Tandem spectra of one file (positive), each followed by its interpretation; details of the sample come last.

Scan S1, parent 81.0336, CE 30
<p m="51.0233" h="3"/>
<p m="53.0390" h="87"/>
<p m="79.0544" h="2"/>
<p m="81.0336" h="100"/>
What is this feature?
The ion is C5H5O+. tR 163 s.
Annotated peaks: 81.0336 = C5H5O+ (precursor) | 53.0390 = C4H5+ (loss of CO)

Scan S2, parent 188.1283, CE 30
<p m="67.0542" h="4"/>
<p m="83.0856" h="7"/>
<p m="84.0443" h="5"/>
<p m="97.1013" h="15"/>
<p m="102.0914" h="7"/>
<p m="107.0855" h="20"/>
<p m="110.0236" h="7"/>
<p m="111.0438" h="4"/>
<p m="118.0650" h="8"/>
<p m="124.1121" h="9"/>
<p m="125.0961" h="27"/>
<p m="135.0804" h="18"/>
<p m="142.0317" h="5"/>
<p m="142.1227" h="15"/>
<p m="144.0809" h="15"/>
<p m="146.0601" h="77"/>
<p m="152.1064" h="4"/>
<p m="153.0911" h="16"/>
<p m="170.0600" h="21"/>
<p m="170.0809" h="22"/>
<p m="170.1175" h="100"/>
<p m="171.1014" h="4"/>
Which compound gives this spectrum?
Likely formula C9H17NO3 ([M+H]+, ion C9H18NO3+). tR 160 s.
Annotated peaks: 170.1175 = C9H16NO2+ (loss of H2O) | 153.0911 = C9H13O2+ (loss of H2O + NH3) | 142.1227 = C8H16NO+ (loss of CH2O2) | 135.0804 = C9H11O+ (loss of 2 H2O + NH3) | 125.0961 = C8H13O+ (loss of CH5NO2) | 124.1121 = C8H14N+ (loss of CH2O2 + H2O) | 118.0650 = C8H8N+ (loss of CH10O3) | 111.0438 = C6H7O2+ (loss of C3H11NO) | 107.0855 = C8H11+ (loss of CH7NO3) | 102.0914 = C5H12NO+ (loss of C4H6O2) | 97.1013 = C7H13+ (loss of C2H5NO3) | 84.0443 = C4H6NO+ (loss of C5H12O2) | 83.0856 = C6H11+ (loss of C3H7NO3) | 67.0542 = C5H7+ (loss of C4H11NO3)

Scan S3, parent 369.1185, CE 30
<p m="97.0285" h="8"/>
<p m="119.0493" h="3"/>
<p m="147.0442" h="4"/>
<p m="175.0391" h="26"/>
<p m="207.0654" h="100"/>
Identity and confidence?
The ion is C17H21O9+. Likely class: Cinnamic acids and derivatives. tR 161 s.
Annotated peaks: 207.0654 = C11H11O4+ (loss of C6H10O5) | 175.0391 = C10H7O3+ (loss of C7H14O6) | 147.0442 = C9H7O2+ | 97.0285 = C5H5O2+

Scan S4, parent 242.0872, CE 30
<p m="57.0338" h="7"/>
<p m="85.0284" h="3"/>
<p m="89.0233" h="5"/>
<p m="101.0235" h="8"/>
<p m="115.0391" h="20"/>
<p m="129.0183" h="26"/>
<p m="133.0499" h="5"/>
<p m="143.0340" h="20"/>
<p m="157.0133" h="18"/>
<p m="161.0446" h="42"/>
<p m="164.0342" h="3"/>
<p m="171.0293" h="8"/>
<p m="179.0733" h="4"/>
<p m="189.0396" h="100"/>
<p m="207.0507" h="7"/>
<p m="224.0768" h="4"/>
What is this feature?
Likely formula C7H12O8 ([M+NH4]+, ion C7H16NO8+). tR 163 s.
Candidates for C7H12O8 [M+NH4]+, with the chance of each: 2,3,5-trihydroxy-4-methoxyhexanedioic acid, COC(C(O)C(=O)O)C(O)C(O)C(=O)O: 7% | 3,4,5,6-tetrahydroxy-4-methoxyoxane-2-carboxylic acid, COC1(O)C(O)C(O)OC(C(=O)O)C1O: 4% | 3,4,5,6-tetrahydroxy-3-methoxyoxane-2-carboxylic acid, COC1(O)C(C(=O)O)OC(O)C(O)C1O: 4% | 2,3,4-trihydroxy-5-methoxyhexanedioic acid, COC(C(=O)O)C(O)C(O)C(O)C(=O)O (in silico): 3% | not listed: 82%
Annotated peaks: 207.0507 = C7H11O7+ (loss of H2O + NH3) | 189.0396 = C7H9O6+ (loss of 2 H2O + NH3) | 171.0293 = C7H7O5+ (loss of H9NO3) | 161.0446 = C6H9O5+ (loss of CH7NO3) | 157.0133 = C6H5O5+ (loss of CH11NO3) | 143.0340 = C6H7O4+ (loss of CH9NO4) | 133.0499 = C5H9O4+ (loss of C2H7NO4) | 129.0183 = C5H5O4+ (loss of C2H11NO4) | 115.0391 = C5H7O3+ (loss of C2H9NO5) | 101.0235 = C4H5O3+ (loss of C3H11NO5) | 89.0233 = C3H5O3+ (loss of C4H11NO5) | 57.0338 = C3H5O+ (loss of C4H11NO7)

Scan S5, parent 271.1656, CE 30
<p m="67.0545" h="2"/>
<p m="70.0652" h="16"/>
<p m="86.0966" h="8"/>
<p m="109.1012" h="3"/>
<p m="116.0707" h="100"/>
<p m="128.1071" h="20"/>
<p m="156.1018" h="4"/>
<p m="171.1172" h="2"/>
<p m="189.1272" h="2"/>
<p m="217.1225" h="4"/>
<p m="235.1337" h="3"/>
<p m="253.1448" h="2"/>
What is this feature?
Likely formula C13H22N2O4 ([M+H]+, ion C13H23N2O4+). Likely class: Carboxylic acids and derivatives. tR 164 s.
Candidates for C13H22N2O4 [M+H]+, with the chance of each: CC(=O)NC(CC(C)C)C(=O)N1CCCC1C(=O)O: 10% | CCC(C)C(NC(C)=O)C(=O)N1CCCC1C(=O)O (in silico): 7% | not listed: 83%
Annotated peaks: 128.1071 = C7H14NO+ (loss of C6H9NO3) | 116.0707 = C5H10NO2+ (loss of C8H13NO2) | 86.0966 = C5H12N+ (loss of C8H11NO4) | 70.0652 = C4H8N+

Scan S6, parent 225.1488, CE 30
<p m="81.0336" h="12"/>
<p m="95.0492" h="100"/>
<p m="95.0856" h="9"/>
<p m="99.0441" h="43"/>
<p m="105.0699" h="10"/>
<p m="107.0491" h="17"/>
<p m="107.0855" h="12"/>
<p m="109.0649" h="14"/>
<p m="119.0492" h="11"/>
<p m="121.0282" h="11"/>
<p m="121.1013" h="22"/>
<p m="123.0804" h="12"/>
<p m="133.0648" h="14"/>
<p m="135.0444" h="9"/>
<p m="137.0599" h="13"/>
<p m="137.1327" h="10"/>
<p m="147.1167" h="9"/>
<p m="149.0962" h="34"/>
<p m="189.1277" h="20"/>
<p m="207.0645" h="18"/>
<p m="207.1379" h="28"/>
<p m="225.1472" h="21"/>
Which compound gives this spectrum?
The ion is C13H21O3+. tR 165 s.
Annotated peaks: 225.1472 = C13H21O3+ (precursor) | 207.1379 = C13H19O2+ (loss of H2O) | 189.1277 = C13H17O+ (loss of 2 H2O) | 149.0962 = C10H13O+ (loss of C3H8O2) | 147.1167 = C11H15+ (loss of C2H6O3) | 137.1327 = C10H17+ (loss of C3H4O3) | 137.0599 = C8H9O2+ (loss of C5H12O) | 123.0804 = C8H11O+ (loss of C5H10O2) | 121.1013 = C9H13+ (loss of C4H8O3) | 121.0282 = C7H5O2+ (loss of C6H16O) | 119.0492 = C8H7O+ (loss of C5H14O2) | 109.0649 = C7H9O+ (loss of C6H12O2) | 107.0855 = C8H11+ (loss of C5H10O3) | 107.0491 = C7H7O+ (loss of C6H14O2) | 105.0699 = C8H9+ (loss of C5H12O3) | 99.0441 = C5H7O2+ (loss of C8H14O) | 95.0856 = C7H11+ (loss of C6H10O3) | 95.0492 = C6H7O+ (loss of C7H14O2) | 81.0336 = C5H5O+ (loss of C8H16O2)

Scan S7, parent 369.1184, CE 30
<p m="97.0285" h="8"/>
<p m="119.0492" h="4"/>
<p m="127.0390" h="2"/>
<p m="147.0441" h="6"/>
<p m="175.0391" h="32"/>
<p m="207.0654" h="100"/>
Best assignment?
The ion is C17H21O9+. Likely class: Cinnamic acids and derivatives. tR 164 s.
Annotated peaks: 207.0654 = C11H11O4+ (loss of C6H10O5) | 175.0391 = C10H7O3+ (loss of C7H14O6) | 147.0441 = C9H7O2+ | 97.0285 = C5H5O2+

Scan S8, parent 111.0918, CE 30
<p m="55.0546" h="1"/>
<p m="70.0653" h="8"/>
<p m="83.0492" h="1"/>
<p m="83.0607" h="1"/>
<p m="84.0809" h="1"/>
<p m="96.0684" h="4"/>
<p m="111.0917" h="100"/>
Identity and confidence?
The ion is C6H11N2+. tR 165 s.
Annotated peaks: 111.0917 = C6H11N2+ (precursor) | 84.0809 = C5H10N+ (loss of HCN) | 83.0607 = C4H7N2+ (loss of C2H4) | 70.0653 = C4H8N+ (loss of C2H3N) | 55.0546 = C4H7+ (loss of C2H4N2)

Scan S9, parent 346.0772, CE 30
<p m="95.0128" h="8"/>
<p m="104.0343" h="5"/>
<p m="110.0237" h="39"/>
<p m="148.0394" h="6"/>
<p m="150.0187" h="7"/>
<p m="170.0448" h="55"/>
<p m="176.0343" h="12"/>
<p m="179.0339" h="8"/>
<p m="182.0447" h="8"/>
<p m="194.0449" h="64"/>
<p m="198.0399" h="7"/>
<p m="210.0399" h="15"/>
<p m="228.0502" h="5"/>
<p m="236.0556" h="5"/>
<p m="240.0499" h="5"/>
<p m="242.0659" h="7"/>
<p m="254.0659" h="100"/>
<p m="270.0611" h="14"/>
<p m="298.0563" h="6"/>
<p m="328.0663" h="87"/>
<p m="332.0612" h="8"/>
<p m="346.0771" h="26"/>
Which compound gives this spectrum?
The ion is C13H16NO10+. tR 165 s.
Annotated peaks: 346.0771 = C13H16NO10+ (precursor) | 332.0612 = C12H14NO10+ (loss of CH2) | 328.0663 = C13H14NO9+ (loss of H2O) | 298.0563 = C12H12NO8+ (loss of CH4O2) | 270.0611 = C11H12NO7+ (loss of C2H4O3) | 254.0659 = C11H12NO6+ (loss of C2H4O4) | 242.0659 = C10H12NO6+ (loss of C3H4O4) | 240.0499 = C10H10NO6+ (loss of C3H6O4) | 236.0556 = C11H10NO5+ (loss of C2H6O5) | 228.0502 = C9H10NO6+ (loss of C4H6O4) | 210.0399 = C9H8NO5+ (loss of C4H8O5) | 198.0399 = C8H8NO5+ (loss of C5H8O5) | 194.0449 = C9H8NO4+ (loss of C4H8O6) | 182.0447 = C8H8NO4+ (loss of C5H8O6) | 179.0339 = C9H7O4+ (loss of C4H9NO6) | 176.0343 = C9H6NO3+ (loss of C4H10O7) | 170.0448 = C7H8NO4+ (loss of C6H8O6) | 150.0187 = C7H4NO3+ (loss of C6H12O7) | 148.0394 = C8H6NO2+ (loss of C5H10O8) | 110.0237 = C5H4NO2+ | 104.0343 = C3H6NO3+ | 95.0128 = C5H3O2+

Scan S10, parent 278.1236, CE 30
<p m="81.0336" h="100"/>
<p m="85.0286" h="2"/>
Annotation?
Likely formula C11H16O7 ([M+NH4]+, ion C11H20NO7+). Likely class: Organooxygen compounds. tR 165 s.
Candidates for C11H16O7 [M+NH4]+, with the chance of each: 2-(furan-2-ylmethoxy)-6-(hydroxymethyl)oxane-3,4,5-triol, OCC1OC(OCc2ccco2)C(O)C(O)C1O (in silico): 19% | beta-Furfuryl-beta-glucoside, OCC1OC(OCc2ccoc2)C(O)C(O)C1O: 6% | not listed: 75%
Annotated peaks: 81.0336 = C5H5O+ (loss of C6H15NO6)

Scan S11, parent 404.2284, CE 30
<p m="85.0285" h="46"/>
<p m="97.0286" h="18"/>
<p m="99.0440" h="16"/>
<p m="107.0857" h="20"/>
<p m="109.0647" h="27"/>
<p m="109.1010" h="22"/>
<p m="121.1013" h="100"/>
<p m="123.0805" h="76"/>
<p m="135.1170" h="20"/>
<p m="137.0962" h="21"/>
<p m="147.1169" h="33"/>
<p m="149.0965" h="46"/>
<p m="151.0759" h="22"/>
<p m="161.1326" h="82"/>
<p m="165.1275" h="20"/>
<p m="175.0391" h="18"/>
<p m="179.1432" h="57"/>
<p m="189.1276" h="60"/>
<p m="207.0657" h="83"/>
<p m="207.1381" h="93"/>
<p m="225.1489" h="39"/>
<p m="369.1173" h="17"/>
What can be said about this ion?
Likely formula C19H30O8 ([M+NH4]+, ion C19H34NO8+). tR 166 s.
Annotated peaks: 225.1489 = C13H21O3+ (loss of C6H13NO5) | 207.1381 = C13H19O2+ (loss of C6H15NO6) | 207.0657 = C11H11O4+ (loss of C8H23NO4) | 189.1276 = C13H17O+ | 179.1432 = C12H19O+ | 175.0391 = C10H7O3+ | 165.1275 = C11H17O+ | 161.1326 = C12H17+ | 151.0759 = C9H11O2+ | 149.0965 = C10H13O+ | 147.1169 = C11H15+ | 137.0962 = C9H13O+ | 135.1170 = C10H15+ | 123.0805 = C8H11O+ | 121.1013 = C9H13+ | 109.1010 = C8H13+ | 109.0647 = C7H9O+ | 107.0857 = C8H11+ | 99.0440 = C5H7O2+ | 97.0286 = C5H5O2+ | 85.0285 = C4H5O2+

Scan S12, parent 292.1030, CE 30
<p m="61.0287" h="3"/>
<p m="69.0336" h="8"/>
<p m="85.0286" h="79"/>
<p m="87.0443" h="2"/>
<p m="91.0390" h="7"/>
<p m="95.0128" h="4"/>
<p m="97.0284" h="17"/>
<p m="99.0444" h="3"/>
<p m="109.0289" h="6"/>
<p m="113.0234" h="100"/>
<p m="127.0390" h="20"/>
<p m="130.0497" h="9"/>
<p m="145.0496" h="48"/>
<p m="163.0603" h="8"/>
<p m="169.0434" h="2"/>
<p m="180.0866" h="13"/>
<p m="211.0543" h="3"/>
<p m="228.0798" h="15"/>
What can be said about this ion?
The ion is C11H18NO8+. Likely class: Organooxygen compounds. tR 163 s.
Annotated peaks: 180.0866 = C6H14NO5+ (loss of C5H4O3) | 163.0603 = C6H11O5+ (loss of C5H7NO3) | 145.0496 = C6H9O4+ (loss of C5H9NO4) | 127.0390 = C6H7O3+ (loss of C5H11NO5) | 113.0234 = C5H5O3+ (loss of C6H13NO5) | 109.0289 = C6H5O2+ (loss of C5H13NO6) | 97.0284 = C5H5O2+ (loss of C6H13NO6) | 91.0390 = C3H7O3+ | 85.0286 = C4H5O2+ | 69.0336 = C4H5O+

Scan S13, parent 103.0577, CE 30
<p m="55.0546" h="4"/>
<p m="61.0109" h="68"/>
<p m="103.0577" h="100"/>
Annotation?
The ion is C5H11S+. tR 163 s.
Candidates for C5H12OS [M+H-H2O]+, with the chance of each: 4-methylsulanylbutan-2-ol, CSCCC(C)O: 21% | 4-(Methylthio)butanol, CSCCCCO: 7% | not listed: 72%
Annotated peaks: 103.0577 = C5H11S+ (precursor) | 61.0109 = C2H5S+ (loss of C3H6) | 55.0546 = C4H7+ (loss of CH4S)

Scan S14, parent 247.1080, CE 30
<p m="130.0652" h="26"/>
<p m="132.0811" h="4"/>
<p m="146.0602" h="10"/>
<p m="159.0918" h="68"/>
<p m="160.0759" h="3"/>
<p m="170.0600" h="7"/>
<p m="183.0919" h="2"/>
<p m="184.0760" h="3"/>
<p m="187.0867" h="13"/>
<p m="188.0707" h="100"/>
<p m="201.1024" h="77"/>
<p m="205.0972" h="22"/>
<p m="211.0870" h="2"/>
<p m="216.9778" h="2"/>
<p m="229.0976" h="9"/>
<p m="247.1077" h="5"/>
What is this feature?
Neutral formula C13H14N2O3 ([M+H]+); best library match N-Acetyltryptophan, SMILES CC(O)=NC(Cc1c[nH]c2ccccc12)C(=O)O. (Organic acids and derivatives / Carboxylic acids and derivatives). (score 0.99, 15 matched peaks). tR 164 s.
Annotated peaks: 247.1077 = C13H15N2O3+ (precursor) | 229.0976 = C13H13N2O2+ (loss of H2O) | 211.0870 = C13H11N2O+ (loss of 2 H2O) | 205.0972 = C11H13N2O2+ (loss of C2H2O) | 201.1024 = C12H13N2O+ (loss of CH2O2) | 188.0707 = C11H10NO2+ (loss of C2H5NO) | 187.0867 = C11H11N2O+ (loss of C2H4O2) | 184.0760 = C12H10NO+ (loss of CH5NO2) | 183.0919 = C12H11N2+ (loss of CH2O2 + H2O) | 170.0600 = C11H8NO+ (loss of C2H7NO2) | 160.0759 = C10H10NO+ (loss of C3H5NO2) | 159.0918 = C10H11N2+ tryptophan immonium | 146.0602 = C9H8NO+ (loss of C4H7NO2) | 132.0811 = C9H10N+ (loss of C4H5NO3) | 130.0652 = C9H8N+ indolylmethyl (quinolinium)

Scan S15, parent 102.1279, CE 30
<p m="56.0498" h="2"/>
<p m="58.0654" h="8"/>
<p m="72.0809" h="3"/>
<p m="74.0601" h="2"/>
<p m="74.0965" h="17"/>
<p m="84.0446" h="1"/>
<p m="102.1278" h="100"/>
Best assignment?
Likely formula C6H15N ([M+H]+, ion C6H16N+). Likely class: Organonitrogen compounds. tR 165 s.
Candidates for C6H15N [M+H]+, with the chance of each: Triethylamine, CCN(CC)CC: 45% | not listed: 55%
Annotated peaks: 102.1278 = C6H16N+ (precursor) | 74.0965 = C4H12N+ (loss of C2H4) | 72.0809 = C4H10N+ (loss of C2H6) | 58.0654 = C3H8N+ (loss of C3H8)

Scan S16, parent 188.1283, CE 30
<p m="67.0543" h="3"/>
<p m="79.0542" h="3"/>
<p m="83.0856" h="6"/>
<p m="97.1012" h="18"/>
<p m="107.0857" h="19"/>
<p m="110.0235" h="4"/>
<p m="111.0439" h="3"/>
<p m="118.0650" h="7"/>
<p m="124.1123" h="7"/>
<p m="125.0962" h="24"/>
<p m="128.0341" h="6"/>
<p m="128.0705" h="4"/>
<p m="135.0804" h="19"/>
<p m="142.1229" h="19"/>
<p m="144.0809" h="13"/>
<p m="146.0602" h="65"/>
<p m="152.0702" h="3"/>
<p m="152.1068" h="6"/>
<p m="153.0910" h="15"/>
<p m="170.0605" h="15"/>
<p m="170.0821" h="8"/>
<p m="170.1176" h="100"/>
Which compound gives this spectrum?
Likely formula C9H17NO3 ([M+H]+, ion C9H18NO3+). tR 164 s.
Annotated peaks: 170.1176 = C9H16NO2+ (loss of H2O) | 153.0910 = C9H13O2+ (loss of H2O + NH3) | 152.1068 = C9H14NO+ (loss of 2 H2O) | 142.1229 = C8H16NO+ (loss of CH2O2) | 135.0804 = C9H11O+ (loss of 2 H2O + NH3) | 125.0962 = C8H13O+ (loss of CH5NO2) | 124.1123 = C8H14N+ (loss of CH2O2 + H2O) | 118.0650 = C8H8N+ (loss of CH10O3) | 107.0857 = C8H11+ (loss of CH7NO3) | 97.1012 = C7H13+ (loss of C2H5NO3) | 83.0856 = C6H11+ (loss of C3H7NO3)

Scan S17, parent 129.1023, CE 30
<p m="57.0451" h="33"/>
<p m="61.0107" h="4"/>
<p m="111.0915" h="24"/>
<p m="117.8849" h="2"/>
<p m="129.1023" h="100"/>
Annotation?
The ion is C6H13N2O+. tR 162 s.
Annotated peaks: 129.1023 = C6H13N2O+ (precursor) | 111.0915 = C6H11N2+ (loss of H2O) | 57.0451 = C2H5N2+ (loss of C4H8O)

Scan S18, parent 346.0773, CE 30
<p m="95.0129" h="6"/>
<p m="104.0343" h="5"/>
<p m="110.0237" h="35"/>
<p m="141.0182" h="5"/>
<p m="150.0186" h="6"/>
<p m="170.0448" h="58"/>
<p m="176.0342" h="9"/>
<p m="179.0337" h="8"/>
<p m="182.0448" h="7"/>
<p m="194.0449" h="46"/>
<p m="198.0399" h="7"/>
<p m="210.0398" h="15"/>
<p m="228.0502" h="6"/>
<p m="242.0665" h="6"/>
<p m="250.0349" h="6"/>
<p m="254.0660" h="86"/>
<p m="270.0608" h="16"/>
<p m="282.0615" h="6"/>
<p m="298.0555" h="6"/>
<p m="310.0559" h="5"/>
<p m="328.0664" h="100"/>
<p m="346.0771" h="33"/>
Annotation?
The ion is C13H16NO10+. tR 161 s.
Annotated peaks: 346.0771 = C13H16NO10+ (precursor) | 328.0664 = C13H14NO9+ (loss of H2O) | 310.0559 = C13H12NO8+ (loss of 2 H2O) | 298.0555 = C12H12NO8+ (loss of CH4O2) | 282.0615 = C12H12NO7+ (loss of CH2O2 + H2O) | 270.0608 = C11H12NO7+ (loss of C2H4O3) | 254.0660 = C11H12NO6+ (loss of C2H4O4) | 250.0349 = C11H8NO6+ (loss of C2H8O4) | 242.0665 = C10H12NO6+ (loss of C3H4O4) | 228.0502 = C9H10NO6+ (loss of C4H6O4) | 210.0398 = C9H8NO5+ (loss of C4H8O5) | 198.0399 = C8H8NO5+ (loss of C5H8O5) | 194.0449 = C9H8NO4+ (loss of C4H8O6) | 182.0448 = C8H8NO4+ (loss of C5H8O6) | 179.0337 = C9H7O4+ (loss of C4H9NO6) | 176.0342 = C9H6NO3+ (loss of C4H10O7) | 170.0448 = C7H8NO4+ (loss of C6H8O6) | 150.0186 = C7H4NO3+ (loss of C6H12O7) | 141.0182 = C6H5O4+ | 110.0237 = C5H4NO2+ | 104.0343 = C3H6NO3+ | 95.0129 = C5H3O2+

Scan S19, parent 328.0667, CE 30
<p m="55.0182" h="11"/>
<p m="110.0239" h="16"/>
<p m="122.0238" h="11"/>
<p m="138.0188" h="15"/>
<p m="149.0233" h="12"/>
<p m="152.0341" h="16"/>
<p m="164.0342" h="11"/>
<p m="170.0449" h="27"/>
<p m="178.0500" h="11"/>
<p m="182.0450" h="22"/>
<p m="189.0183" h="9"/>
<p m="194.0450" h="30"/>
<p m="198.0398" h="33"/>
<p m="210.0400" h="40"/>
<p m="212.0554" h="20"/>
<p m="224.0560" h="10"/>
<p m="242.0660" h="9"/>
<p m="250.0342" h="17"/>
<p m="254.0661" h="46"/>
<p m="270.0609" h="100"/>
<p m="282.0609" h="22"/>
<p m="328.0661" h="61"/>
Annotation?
The ion is C13H14NO9+. tR 165 s.
Annotated peaks: 328.0661 = C13H14NO9+ (precursor) | 282.0609 = C12H12NO7+ (loss of CH2O2) | 270.0609 = C11H12NO7+ (loss of C2H2O2) | 254.0661 = C11H12NO6+ (loss of C2H2O3) | 250.0342 = C11H8NO6+ (loss of C2H6O3) | 242.0660 = C10H12NO6+ (loss of C3H2O3) | 224.0560 = C10H10NO5+ (loss of C3H4O4) | 212.0554 = C9H10NO5+ (loss of C4H4O4) | 210.0400 = C9H8NO5+ (loss of C4H6O4) | 198.0398 = C8H8NO5+ (loss of C5H6O4) | 194.0450 = C9H8NO4+ (loss of C4H6O5) | 182.0450 = C8H8NO4+ (loss of C5H6O5) | 178.0500 = C9H8NO3+ (loss of C4H6O6) | 170.0449 = C7H8NO4+ (loss of C6H6O5) | 164.0342 = C8H6NO3+ (loss of C5H8O6) | 152.0341 = C7H6NO3+ (loss of C6H8O6) | 149.0233 = C8H5O3+ (loss of C5H9NO6) | 138.0188 = C6H4NO3+ (loss of C7H10O6) | 122.0238 = C6H4NO2+ | 110.0239 = C5H4NO2+ | 55.0182 = C3H3O+

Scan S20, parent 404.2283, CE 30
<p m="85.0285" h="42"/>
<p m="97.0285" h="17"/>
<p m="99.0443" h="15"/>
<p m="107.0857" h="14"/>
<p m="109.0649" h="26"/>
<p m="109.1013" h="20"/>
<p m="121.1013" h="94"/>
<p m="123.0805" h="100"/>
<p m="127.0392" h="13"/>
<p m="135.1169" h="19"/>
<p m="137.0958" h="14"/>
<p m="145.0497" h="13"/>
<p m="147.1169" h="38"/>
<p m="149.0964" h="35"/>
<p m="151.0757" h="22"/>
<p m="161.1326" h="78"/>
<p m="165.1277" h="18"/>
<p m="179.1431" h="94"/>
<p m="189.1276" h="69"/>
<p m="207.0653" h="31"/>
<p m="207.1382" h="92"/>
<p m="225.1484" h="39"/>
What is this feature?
Likely formula C19H30O8 ([M+NH4]+, ion C19H34NO8+). tR 162 s.
Annotated peaks: 225.1484 = C13H21O3+ (loss of C6H13NO5) | 207.1382 = C13H19O2+ (loss of C6H15NO6) | 207.0653 = C11H11O4+ (loss of C8H23NO4) | 189.1276 = C13H17O+ | 179.1431 = C12H19O+ | 165.1277 = C11H17O+ | 161.1326 = C12H17+ | 151.0757 = C9H11O2+ | 149.0964 = C10H13O+ | 147.1169 = C11H15+ | 145.0497 = C6H9O4+ | 137.0958 = C9H13O+ | 135.1169 = C10H15+ | 127.0392 = C6H7O3+ | 123.0805 = C8H11O+ | 121.1013 = C9H13+ | 109.1013 = C8H13+ | 109.0649 = C7H9O+ | 107.0857 = C8H11+ | 99.0443 = C5H7O2+ | 97.0285 = C5H5O2+ | 85.0285 = C4H5O2+

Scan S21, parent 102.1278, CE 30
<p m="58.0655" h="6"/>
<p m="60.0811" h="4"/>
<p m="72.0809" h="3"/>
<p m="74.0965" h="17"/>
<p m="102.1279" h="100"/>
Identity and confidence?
Likely formula C6H15N ([M+H]+, ion C6H16N+). Likely class: Organonitrogen compounds. tR 162 s.
Candidates for C6H15N [M+H]+, with the chance of each: Triethylamine, CCN(CC)CC: 45% | not listed: 55%
Annotated peaks: 102.1279 = C6H16N+ (precursor) | 74.0965 = C4H12N+ (loss of C2H4) | 72.0809 = C4H10N+ (loss of C2H6) | 60.0811 = C3H10N+ (loss of C3H6) | 58.0655 = C3H8N+ (loss of C3H8)

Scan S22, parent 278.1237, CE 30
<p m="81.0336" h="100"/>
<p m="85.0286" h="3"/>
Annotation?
Likely formula C11H16O7 ([M+NH4]+, ion C11H20NO7+). Likely class: Organooxygen compounds. tR 162 s.
Candidates for C11H16O7 [M+NH4]+, with the chance of each: 2-(furan-2-ylmethoxy)-6-(hydroxymethyl)oxane-3,4,5-triol, OCC1OC(OCc2ccco2)C(O)C(O)C1O (in silico): 19% | beta-Furfuryl-beta-glucoside, OCC1OC(OCc2ccoc2)C(O)C(O)C1O: 6% | not listed: 75%
Annotated peaks: 81.0336 = C5H5O+ (loss of C6H15NO6)

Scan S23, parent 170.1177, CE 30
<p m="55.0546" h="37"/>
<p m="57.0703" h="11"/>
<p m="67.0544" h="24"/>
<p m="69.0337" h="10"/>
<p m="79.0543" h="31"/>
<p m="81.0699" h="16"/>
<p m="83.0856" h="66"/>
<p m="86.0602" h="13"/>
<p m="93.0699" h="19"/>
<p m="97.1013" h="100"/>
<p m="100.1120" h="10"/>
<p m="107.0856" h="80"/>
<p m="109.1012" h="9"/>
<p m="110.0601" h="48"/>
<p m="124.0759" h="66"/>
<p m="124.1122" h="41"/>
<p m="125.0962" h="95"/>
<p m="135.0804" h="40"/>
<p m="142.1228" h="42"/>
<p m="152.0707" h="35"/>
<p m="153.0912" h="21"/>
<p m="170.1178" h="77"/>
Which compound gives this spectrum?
The ion is C9H16NO2+. tR 162 s.
Annotated peaks: 170.1178 = C9H16NO2+ (precursor) | 153.0912 = C9H13O2+ (loss of NH3) | 142.1228 = C8H16NO+ (loss of CO) | 135.0804 = C9H11O+ (loss of H2O + NH3) | 125.0962 = C8H13O+ (loss of CH3NO) | 124.1122 = C8H14N+ (loss of CH2O2) | 124.0759 = C7H10NO+ (loss of C2H6O) | 110.0601 = C6H8NO+ (loss of C3H8O) | 109.1012 = C8H13+ (loss of CH3NO2) | 107.0856 = C8H11+ (loss of CH5NO2) | 100.1120 = C6H14N+ (loss of C3H2O2) | 97.1013 = C7H13+ (loss of C2H3NO2) | 93.0699 = C7H9+ (loss of C2H7NO2) | 86.0602 = C4H8NO+ (loss of C5H8O) | 83.0856 = C6H11+ (loss of C3H5NO2) | 81.0699 = C6H9+ (loss of C3H7NO2) | 79.0543 = C6H7+ (loss of C3H9NO2) | 69.0337 = C4H5O+ (loss of C5H11NO) | 67.0544 = C5H7+ (loss of C4H9NO2) | 57.0703 = C4H9+ (loss of C5H7NO2) | 55.0546 = C4H7+ (loss of C5H9NO2)

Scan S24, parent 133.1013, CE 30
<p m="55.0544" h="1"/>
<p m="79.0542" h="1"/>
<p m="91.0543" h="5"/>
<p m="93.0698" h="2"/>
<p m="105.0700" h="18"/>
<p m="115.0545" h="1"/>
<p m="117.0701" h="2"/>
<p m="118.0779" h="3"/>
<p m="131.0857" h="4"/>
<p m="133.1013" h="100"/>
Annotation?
The ion is C10H13+. tR 160 s.
Annotated peaks: 133.1013 = C10H13+ (precursor) | 118.0779 = C9H10+• | 117.0701 = C9H9+ (loss of CH4) | 105.0700 = C8H9+ (loss of C2H4) | 93.0698 = C7H9+ (loss of C3H4) | 91.0543 = C7H7+ (loss of C3H6) | 79.0542 = C6H7+ (loss of C4H6)

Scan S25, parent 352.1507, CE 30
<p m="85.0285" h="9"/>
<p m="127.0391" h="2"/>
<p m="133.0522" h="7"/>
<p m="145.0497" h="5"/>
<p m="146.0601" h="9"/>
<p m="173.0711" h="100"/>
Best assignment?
Likely formula C16H18N2O6 ([M+NH4]+, ion C16H22N3O6+). tR 163 s.
Candidates for C16H18N2O6 [M+NH4]+, with the chance of each: Cappariloside A, N#CCc1c[nH]c2cccc(OC3OC(CO)C(O)C(O)C3O)c12: 23% | N#CCc1c[nH]c2cc(OC3OC(CO)C(O)C(O)C3O)ccc12: 8% | not listed: 69%
Annotated peaks: 173.0711 = C10H9N2O+ (loss of C6H13NO5) | 146.0601 = C9H8NO+ | 145.0497 = C6H9O4+ | 85.0285 = C4H5O2+

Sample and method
Organism: Arabidopsis thaliana
MS platform: Thermo Q Exactive HF hybrid Orbitrap
Material: plant tissue
Method: HILIC amide, positive mode
Study: Arabidopsis Nit1 knockout metabolomics
Repository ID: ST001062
